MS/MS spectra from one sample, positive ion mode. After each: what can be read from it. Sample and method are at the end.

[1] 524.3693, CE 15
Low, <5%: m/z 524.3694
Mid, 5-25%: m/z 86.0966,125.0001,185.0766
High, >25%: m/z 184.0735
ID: Composition C26H55NO7P+; not identified further. Class: Glycerophospholipids. Estimated probability 1.00. Retention time: 564 s.
Peak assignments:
- 524.3694 C26H55NO7P+ (precursor)
- 184.0735 C5H15NO4P+
- 125.0001 C2H6O4P+
- 86.0966 C5H12N+

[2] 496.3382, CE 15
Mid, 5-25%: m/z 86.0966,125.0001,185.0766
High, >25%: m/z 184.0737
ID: Composition C24H51NO7P+; not identified further. Class: Glycerophospholipids. Estimated probability 1.00. Retention time: 525 s.
Peak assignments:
- 184.0737 C5H15NO4P+
- 125.0001 C2H6O4P+
- 86.0966 C5H12N+

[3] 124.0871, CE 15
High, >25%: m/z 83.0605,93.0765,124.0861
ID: Composition C6H10N3+; not identified further. Estimated probability 0.98. Retention time: 762 s.
Peak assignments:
- 124.0861 C6H10N3+ (precursor)
- 83.0605 C4H7N2+ loss of C2H3N

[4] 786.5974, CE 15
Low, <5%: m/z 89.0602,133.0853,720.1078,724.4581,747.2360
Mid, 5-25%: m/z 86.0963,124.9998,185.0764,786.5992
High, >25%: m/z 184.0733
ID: Composition C44H85NO8P+; not identified further. Estimated probability 1.00. Retention time: 565 s.
Peak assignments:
- 786.5992 C44H85NO8P+ (precursor)
- 184.0733 C5H15NO4P+
- 124.9998 C2H6O4P+
- 86.0963 C5H12N+

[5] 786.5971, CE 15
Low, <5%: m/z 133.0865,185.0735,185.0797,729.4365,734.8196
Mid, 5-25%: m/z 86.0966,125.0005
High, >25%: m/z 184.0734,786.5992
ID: Composition C44H85NO8P+; not identified further. Class: Glycerophospholipids. Estimated probability 1.00. Retention time: 570 s.
Peak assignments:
- 786.5992 C44H85NO8P+ (precursor)
- 184.0734 C5H15NO4P+
- 125.0005 C2H6O4P+
- 86.0966 C5H12N+

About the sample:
Acquired on: Waters SYNAPT G2-S
